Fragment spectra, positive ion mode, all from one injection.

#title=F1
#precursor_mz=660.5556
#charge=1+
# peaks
289.253 / 5.4 <C20H33O+>; 311.255 / 10.0; 337.275 / 45.3 <C21H37O3+>; 339.290 / 18.8 <C21H39O3+>; 361.271 / 11.2; 363.288 / 29.3 <C23H39O3+>; 365.307 / 6.2 <C23H41O3+>; 389.303 / 6.7 <C25H41O3+>; 559.436 / 9.4 <C35H59O5+>; 625.516 / 68.1 <C41H69O4+ loss of H2O + NH3>;
625.567 / 5.8; 642.582 / 4.4; 643.526 / 92.2 <C41H71O5+ loss of NH3>; 660.552 / 100.0 <C41H74NO5+ precursor>
Assignment: Ion C41H74NO5+, likely [M+NH4]+ of C41H70O5; structure open. Elutes at 452 s.

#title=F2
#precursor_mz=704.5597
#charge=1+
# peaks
184.071 / 10.4; 185.079 / 5.1; 313.275 / 64.0 <C19H37O3+>; 313.311 / 2.5; 355.064 / 3.6; 371.101 / 5.5; 372.106 / 3.6; 392.290 / 34.1 <C20H43NO4P+>; 436.285 / 5.9 <C21H43NO6P+>; 439.201 / 3.0;
495.259 / 4.2; 551.354 / 3.3; 563.541 / 18.3 <C37H71O3+>; 704.554 / 100.0 <C39H79NO7P+ precursor>
Assignment: Ion formula C39H79NO7P+; adduct and structure open. Elutes at 459 s.

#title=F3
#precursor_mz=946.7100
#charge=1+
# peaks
264.262 / 3.9; 586.597 / 11.5 <C40H76NO+>; 604.594 / 58.4; 604.632 / 3.9; 622.629 / 11.9; 766.640 / 4.4; 886.582 / 4.7; 886.600 / 2.4; 886.634 / 100.0 <C49H90O13+•>; 928.678 / 18.1;
928.708 / 34.6 <C52H98NO12+ loss of H2O>
Assignment: Ion C52H100NO13+, likely [M+H]+ of C52H99NO13; structure open. Elutes at 463 s.

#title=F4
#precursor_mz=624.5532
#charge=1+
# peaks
135.120 / 1.0; 263.231 / 1.0; 325.275 / 16.2 <C20H37O3+>; 327.289 / 22.6 <C20H39O3+>; 337.274 / 23.0 <C21H37O3+>; 339.291 / 21.7 <C21H39O3+>; 369.088 / 1.4; 589.515 / 100.0; 607.521 / 1.1; 624.551 / 40.9 <C38H74NO5+ precursor>
Assignment: [M+NH4]+ of DG 35:2, C38H70O5 (rule-based lipid annotation). Only the total of carbons and double bonds is known. Elutes at 475 s.

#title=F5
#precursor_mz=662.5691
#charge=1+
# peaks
67.055 / 2.5; 189.161 / 2.7; 271.238 / 5.6; 289.258 / 6.4; 297.264 / 2.7; 313.275 / 15.5 <C19H37O3+>; 337.273 / 13.0 <C21H37O3+>; 339.287 / 46.1; 363.292 / 16.4 <C23H39O3+>; 389.307 / 10.9 <C25H41O3+>;
627.532 / 100.0 <C41H71O4+ loss of H2O + NH3>; 644.582 / 9.5; 645.544 / 47.4 <C41H73O5+ loss of NH3>; 662.569 / 98.9 <C41H76NO5+ precursor>
Assignment: diacylglycerol; DG 38:4; C41H72O5; [M+NH4]+. Elutes at 477 s.

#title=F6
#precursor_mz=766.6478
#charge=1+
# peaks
184.074 / 4.2 <C9H12O4+•>; 236.244 / 2.0; 264.269 / 14.6 <C18H34N+>; 282.286 / 1.0; 340.360 / 0.7 <C22H46NO+>; 581.531 / 1.3; 581.546 / 0.9; 586.591 / 8.2 <C40H76NO+>; 588.608 / 1.7 <C40H78NO+>; 604.591 / 4.7 <C44H76+•>;
625.509 / 1.0 <C37H69O7+>; 749.486 / 1.7; 764.119 / 1.3; 766.654 / 100.0 <C46H88NO7+ precursor>
Assignment: Ion C46H88NO7+, likely [M+H-H2O]+ of C46H89NO8; structure open. Elutes at 478 s.

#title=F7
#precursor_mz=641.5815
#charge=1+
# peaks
265.257 / 1.6; 339.285 / 11.0; 340.292 / 31.9; 341.295 / 35.0 <C23H37N2+>; 342.298 / 18.4; 343.309 / 1.9; 344.309 / 1.2; 370.346 / 1.2; 604.529 / 7.9; 605.533 / 10.7;
606.542 / 100.0 <C38H72NO4+ loss of H2O + NH3>; 623.571 / 1.6; 624.546 / 6.0; 641.580 / 41.8 <C38H77N2O5+ precursor>
Assignment: Ion formula C38H77N2O5+; adduct and structure open. This ion alone may not settle the call. Elutes at 487 s.

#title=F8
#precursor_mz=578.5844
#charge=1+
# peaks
111.113 / 0.9; 266.284 / 40.5 <C18H36N+>; 284.288 / 10.2; 312.321 / 13.0; 476.414 / 4.5; 560.573 / 35.5 <C38H74NO+ loss of H2O>; 576.706 / 1.0; 578.585 / 100.0 <C38H76NO2+ precursor>
Assignment: Ion formula C38H76NO2+; adduct and structure open. Likely class: Sphingolipids. Elutes at 490 s.
Structure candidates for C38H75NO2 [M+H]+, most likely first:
N-[(E,2S,3R)-3-hydroxyoctadec-4-en-2-yl]icosanamide, CCCCCCCCCCCCCC=CC(O)C(C)NC(=O)CCCCCCCCCCCCCCCCCCC: 0.10
not listed: 0.90

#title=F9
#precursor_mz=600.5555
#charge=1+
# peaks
299.245 / 2.0; 313.276 / 28.5 <C19H37O3+>; 327.288 / 54.7 <C20H39O3+>; 341.306 / 2.1; 369.372 / 4.4 <C24H49O2+>; 439.370 / 2.4; 565.515 / 100.0
Assignment: DG 16:0_17:0, C36H70O5, [M+NH4]+; diacylglycerol by its class-specific fragments. Elutes at 490 s.

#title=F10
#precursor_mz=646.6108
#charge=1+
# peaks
250.251 / 4.4; 252.268 / 2.2; 262.253 / 33.8 <C18H32N+>; 264.268 / 18.8 <C18H34N+>; 280.265 / 4.7 <C18H34NO+>; 282.284 / 2.5; 598.594 / 2.8; 610.588 / 11.6 <C42H76NO+ loss of 2 H2O>; 628.599 / 100.0 <C42H78NO2+ loss of H2O>; 629.529 / 1.7;
646.611 / 20.4 <C42H80NO3+ precursor>
Assignment: Ion formula C42H80NO3+; adduct and structure open. Elutes at 490 s.

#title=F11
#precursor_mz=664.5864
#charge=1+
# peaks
264.265 / 7.0; 337.257 / 6.4; 337.274 / 32.7 <C21H37O3+>; 339.289 / 28.3 <C21H39O3+>; 365.300 / 32.3; 367.323 / 26.7 <C23H43O3+>; 621.266 / 3.8; 628.580 / 3.8; 628.610 / 8.1; 629.547 / 100.0 <C41H73O4+ loss of H2O + NH3>;
646.604 / 20.8; 647.560 / 18.8 <C41H75O5+ loss of NH3>; 647.579 / 13.5; 664.588 / 72.4 <C41H78NO5+ precursor>
Assignment: Lipid: DG 38:3 (C41H74O5, [M+NH4]+). Elutes at 492 s.

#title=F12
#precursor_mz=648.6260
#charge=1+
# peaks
250.252 / 3.3; 252.268 / 2.1; 262.253 / 35.7 <C18H32N+>; 264.268 / 20.9 <C18H34N+>; 280.263 / 6.2 <C18H34NO+>; 282.278 / 3.3; 368.388 / 1.3; 600.604 / 2.9; 612.606 / 13.5 <C42H78NO+ loss of 2 H2O>; 630.616 / 100.0 <C42H80NO2+ loss of H2O>;
648.626 / 20.7 <C42H82NO3+ precursor>
Assignment: Ion formula C42H82NO3+; adduct and structure open. Elutes at 515 s.

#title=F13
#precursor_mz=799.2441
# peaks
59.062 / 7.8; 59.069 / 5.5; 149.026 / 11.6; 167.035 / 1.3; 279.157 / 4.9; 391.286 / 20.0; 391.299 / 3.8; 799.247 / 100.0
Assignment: Unassigned. Elutes at 519 s.

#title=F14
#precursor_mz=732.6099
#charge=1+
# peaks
184.076 / 7.0 <C12H10NO+>; 411.341 / 2.0; 433.326 / 8.3; 435.349 / 10.7 <C27H47O4+>; 437.364 / 12.0 <C27H49O4+>; 461.363 / 6.8 <C29H49O4+>; 463.363 / 2.1; 545.461 / 6.9 <C35H61O4+>; 573.483 / 24.5; 599.505 / 7.9 <C39H67O4+>;
697.539 / 2.6; 697.584 / 2.6; 715.580 / 12.6; 732.607 / 100.0 <C45H82NO6+ precursor>
Assignment: Level 4: C45H82NO6+. Elutes at 527 s.

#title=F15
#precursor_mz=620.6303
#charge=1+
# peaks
230.247 / 3.0 <C14H32NO+>; 266.283 / 32.7 <C18H36N+>; 284.292 / 3.6; 354.372 / 11.1 <C23H48NO+>; 564.459 / 0.9; 602.620 / 29.2 <C41H80NO+ loss of H2O>; 618.651 / 0.9; 620.631 / 100.0 <C41H82NO2+ precursor>
Assignment: Ion formula C41H82NO2+; adduct and structure open. Elutes at 531 s.

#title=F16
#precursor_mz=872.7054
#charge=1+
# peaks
88.114 / 0.9; 184.074 / 15.4 <C5H15NO4P+>; 570.423 / 0.5; 575.479 / 0.9 <C33H68O5P+>; 599.496 / 0.6; 613.454 / 0.6; 647.555 / 0.8; 710.695 / 0.8; 785.587 / 3.6; 812.577 / 2.0;
854.535 / 0.9; 855.610 / 0.7; 869.893 / 1.1; 872.707 / 100.0 <C50H99NO8P+ precursor>
Assignment: phosphatidylcholine; PC 42:1; C50H98NO8P; [M+H]+. Elutes at 532 s.

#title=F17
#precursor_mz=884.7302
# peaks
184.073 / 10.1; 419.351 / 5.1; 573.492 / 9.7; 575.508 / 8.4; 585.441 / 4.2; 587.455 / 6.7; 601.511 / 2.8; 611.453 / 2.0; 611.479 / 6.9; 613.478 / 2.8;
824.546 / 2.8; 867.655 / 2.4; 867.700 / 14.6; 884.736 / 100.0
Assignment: No annotation. Elutes at 547 s.

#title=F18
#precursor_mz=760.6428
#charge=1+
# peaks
184.073 / 50.3; 461.360 / 12.5 <C29H49O4+>; 463.378 / 27.1 <C29H51O4+>; 465.394 / 11.1 <C29H53O4+>; 487.378 / 4.6 <C31H51O4+>; 489.393 / 9.4 <C31H53O4+>; 543.444 / 3.6 <C35H59O4+>; 547.471 / 3.5 <C35H63O4+>; 549.492 / 4.8 <C35H65O4+>; 573.485 / 16.9 <C37H65O4+>;
601.519 / 41.9 <C39H69O4+>; 743.614 / 6.8 <C47H83O6+ loss of NH3>; 743.635 / 3.8; 760.639 / 100.0 <C47H86NO6+ precursor>
Assignment: [M+NH4]+ of TG 44:4, C47H82O6 (rule-based lipid annotation). Elutes at 550 s.

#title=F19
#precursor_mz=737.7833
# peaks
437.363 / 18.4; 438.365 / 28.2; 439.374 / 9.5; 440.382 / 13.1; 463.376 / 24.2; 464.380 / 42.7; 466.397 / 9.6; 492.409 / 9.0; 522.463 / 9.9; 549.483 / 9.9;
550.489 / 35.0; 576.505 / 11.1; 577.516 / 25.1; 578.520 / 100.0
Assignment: Not annotated. Elutes at 562 s.

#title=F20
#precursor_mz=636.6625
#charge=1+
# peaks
111.115 / 0.6; 267.191 / 0.7; 268.300 / 24.5 <C18H38N+>; 286.311 / 4.2 <C18H40NO+>; 368.392 / 9.0 <C24H50NO+>; 556.419 / 0.6; 601.482 / 0.5; 601.516 / 1.0; 601.570 / 0.7; 618.652 / 32.1 <C42H84NO+ loss of H2O>;
619.642 / 1.6 <C42H83O2+ loss of NH3>; 636.663 / 100.0 <C42H86NO2+ precursor>
Assignment: Ion formula C42H86NO2+; adduct and structure open. Elutes at 564 s.

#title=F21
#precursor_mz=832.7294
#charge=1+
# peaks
88.114 / 11.6; 519.442 / 2.9; 521.455 / 100.0 <C33H61O4+>; 533.415 / 2.9; 535.335 / 2.9; 545.456 / 4.9 <C35H61O4+>; 547.469 / 14.3 <C35H63O4+>; 549.489 / 17.2 <C35H65O4+>; 559.333 / 4.6; 573.483 / 20.9;
575.501 / 39.7 <C37H67O4+>; 601.515 / 24.8; 603.531 / 13.4 <C39H71O4+>; 815.670 / 20.6
Assignment: Ion C52H98NO6+, likely [M+NH4]+ of C52H94O6; structure open. Elutes at 564 s.

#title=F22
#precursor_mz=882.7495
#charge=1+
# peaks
88.113 / 12.5; 551.498 / 24.9; 571.469 / 100.0 <C37H63O4+>; 573.487 / 85.0 <C37H65O4+>; 575.499 / 89.3; 591.489 / 20.1 <C36H65NO5+•>; 595.464 / 12.2 <C38H61NO4+•>; 597.482 / 20.2; 599.497 / 25.5; 623.501 / 37.5 <C41H67O4+>;
625.517 / 26.0 <C41H69O4+>; 651.532 / 11.5 <C43H71O4+>; 847.689 / 18.2; 865.691 / 60.1
Assignment: Ion formula C56H100NO6+; adduct and structure open. Elutes at 565 s.

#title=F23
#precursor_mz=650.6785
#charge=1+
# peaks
184.070 / 0.8; 259.283 / 0.9; 268.298 / 2.6; 282.277 / 1.4; 282.315 / 23.7 <C19H40N+>; 296.329 / 4.0 <C20H42N+>; 300.323 / 2.1; 368.365 / 0.8; 368.389 / 5.6 <C24H50NO+>; 382.399 / 1.4;
563.402 / 1.9; 632.668 / 37.0 <C43H86NO+ loss of H2O>; 633.524 / 1.5; 650.677 / 100.0 <C43H88NO2+ precursor>
Assignment: Ion C43H88NO2+, likely [M+H]+ of C43H87NO2; structure open. Elutes at 569 s.
Structure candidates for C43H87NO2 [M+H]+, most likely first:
CCCCCCCCCCCCCCCCCCCCCCCC(=O)NC(CC)C(O)CCCCCCCCCCCCCCC (in silico): 0.08
CCCCCCCCCCCCCCCCCCCCCCCC(=O)NC(C)C(O)CCCCCCCCCCCCCCCC (in silico): 0.07
not listed: 0.85

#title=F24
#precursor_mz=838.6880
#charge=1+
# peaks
493.424 / 10.7 <C31H57O4+>; 517.421 / 4.5; 519.441 / 4.0 <C33H59O4+>; 541.421 / 5.8; 565.478 / 9.1; 573.483 / 2.6; 597.482 / 2.5; 599.502 / 19.1 <C39H67O4+>; 601.517 / 2.3 <C39H69O4+>; 621.488 / 2.8 <C41H65O4+>;
623.508 / 2.9 <C41H67O4+>; 761.504 / 2.3; 821.659 / 7.1; 838.687 / 100.0 <C53H92NO6+ precursor>
Assignment: Ion formula C53H92NO6+; adduct and structure open. Elutes at 570 s.

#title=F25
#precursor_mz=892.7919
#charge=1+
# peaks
575.501 / 40.5 <C37H67O4+>; 577.518 / 21.8 <C37H69O4+>; 591.494 / 4.2; 592.500 / 8.9; 593.503 / 13.6 <C36H67NO5+•>; 597.483 / 4.7; 601.517 / 22.0; 603.531 / 37.8 <C39H71O4+>; 605.539 / 4.7; 618.515 / 7.0;
619.518 / 8.5 <C38H69NO5+•>; 857.753 / 39.2; 875.763 / 7.3; 892.781 / 100.0
Assignment: Ion formula C55H106NO7+; adduct and structure open. Elutes at 571 s.

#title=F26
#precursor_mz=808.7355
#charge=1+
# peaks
88.113 / 23.6; 184.072 / 3.8; 495.443 / 2.0; 521.454 / 8.8 <C33H61O4+>; 523.467 / 5.9; 535.434 / 4.7; 549.486 / 34.7 <C35H65O4+>; 551.504 / 1.5; 577.517 / 100.0 <C37H69O4+>; 605.548 / 1.5;
625.518 / 2.1; 749.498 / 2.8; 773.648 / 1.9; 791.674 / 5.6
Assignment: Ion formula C50H98NO6+; adduct and structure open. Elutes at 573 s.

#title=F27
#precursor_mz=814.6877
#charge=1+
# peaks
493.423 / 3.8 <C31H57O4+>; 515.408 / 3.0 <C33H55O4+>; 517.422 / 14.9 <C33H57O4+>; 519.438 / 17.0 <C33H59O4+>; 521.456 / 7.0 <C33H61O4+>; 541.422 / 2.4 <C35H57O4+>; 543.439 / 4.3 <C35H59O4+>; 569.454 / 3.6 <C37H61O4+>; 571.471 / 3.2 <C37H63O4+>; 573.486 / 4.5 <C37H65O4+>;
597.487 / 11.9 <C39H65O4+>; 599.500 / 7.6 <C39H67O4+>; 797.659 / 14.1; 814.686 / 100.0 <C51H92NO6+ precursor>
Assignment: Ion formula C51H92NO6+; adduct and structure open. Elutes at 573 s.

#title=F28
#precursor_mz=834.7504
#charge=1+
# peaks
88.113 / 32.3; 184.073 / 2.3; 521.458 / 4.8 <C33H61O4+>; 523.473 / 19.7 <C33H63O4+>; 547.472 / 14.9 <C35H63O4+>; 549.487 / 31.9 <C35H65O4+>; 561.332 / 2.4; 561.447 / 5.7; 563.457 / 3.1; 575.502 / 100.0 <C37H67O4+>;
577.515 / 25.7; 603.531 / 38.5 <C39H71O4+>; 816.691 / 6.5; 817.687 / 10.7
Assignment: Ion formula C52H100NO6+; adduct and structure open. Elutes at 577 s.

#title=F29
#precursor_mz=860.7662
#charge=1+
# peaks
88.113 / 37.1; 337.275 / 2.5; 547.470 / 12.9 <C35H63O4+>; 549.484 / 79.3 <C35H65O4+>; 561.449 / 5.7 <C35H61O5+>; 563.470 / 5.8 <C35H63O5+>; 573.485 / 31.3 <C37H65O4+>; 575.498 / 83.5; 577.508 / 4.5; 587.466 / 4.1;
601.517 / 100.0 <C39H69O4+>; 603.530 / 17.1; 843.700 / 18.0; 858.001 / 3.0
Assignment: Ion formula C54H102NO6+; adduct and structure open. Elutes at 580 s.

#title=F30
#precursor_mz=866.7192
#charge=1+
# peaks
519.437 / 2.0 <C33H59O4+>; 545.453 / 3.1 <C35H61O4+>; 569.453 / 14.5 <C37H61O4+>; 571.469 / 19.2 <C37H63O4+>; 573.483 / 10.2; 593.511 / 2.6 <C37H69O5+>; 595.470 / 10.9 <C39H63O4+>; 597.484 / 7.3 <C39H65O4+>; 599.500 / 3.7 <C39H67O4+>; 623.497 / 1.7;
649.511 / 1.5; 831.677 / 1.9; 849.689 / 15.3; 866.718 / 100.0 <C55H96NO6+ precursor>
Assignment: Ion formula C55H96NO6+; adduct and structure open. Elutes at 580 s.

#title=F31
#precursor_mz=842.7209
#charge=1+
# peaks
261.221 / 5.8 <C18H29O+>; 519.437 / 2.6; 543.437 / 8.4 <C35H59O4+>; 545.454 / 62.4 <C35H61O4+>; 547.469 / 60.3 <C35H63O4+>; 571.469 / 23.9 <C37H63O4+>; 573.484 / 10.1; 597.484 / 51.0 <C39H65O4+>; 599.499 / 19.3; 625.511 / 3.0;
807.678 / 7.1; 825.691 / 41.1; 840.012 / 2.4; 842.715 / 100.0 <C53H96NO6+ precursor>
Assignment: Level 4: C53H96NO6+. Elutes at 587 s.

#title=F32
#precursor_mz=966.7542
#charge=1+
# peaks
311.247 / 1.2; 429.371 / 15.5 <C29H49O2+>; 430.375 / 13.4; 445.367 / 1.7 <C29H49O3+>; 446.365 / 1.6 <C28H48NO3+>; 489.423 / 1.0; 603.538 / 1.0; 621.487 / 14.6 <C41H65O4+>; 645.479 / 2.3 <C42H63NO4+•>; 647.508 / 1.0;
695.502 / 2.8 <C47H67O4+>; 931.764 / 1.0; 949.722 / 4.2 <C63H97O6+ loss of NH3>; 966.749 / 100.0 <C63H100NO6+ precursor>
Assignment: triacylglycerol; TG 60:13; C63H96O6; [M+NH4]+. Elutes at 589 s.

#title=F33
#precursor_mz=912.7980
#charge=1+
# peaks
88.113 / 3.1; 339.289 / 2.1; 575.499 / 2.5; 577.520 / 1.2; 597.487 / 1.1; 599.503 / 3.1; 601.516 / 100.0 <C39H69O4+>; 603.531 / 32.8 <C39H71O4+>; 613.479 / 6.4 <C39H65O5+>; 615.498 / 3.0;
625.516 / 2.4; 877.722 / 2.2; 895.733 / 25.9
Assignment: [M+NH4]+ of TG 55:5, C58H102O6 (rule-based lipid annotation). Elutes at 591 s.

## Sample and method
Source: Homo sapiens
Study design: Plasma lipidomics of patients with metabolic syndrome across several clinic visits, compared with control subjects. Pooled plasma, experiment pools and lipid standards serve as quality controls.
Material: plasma
Clinical group: metabolic syndrome
Time: visit 3
Data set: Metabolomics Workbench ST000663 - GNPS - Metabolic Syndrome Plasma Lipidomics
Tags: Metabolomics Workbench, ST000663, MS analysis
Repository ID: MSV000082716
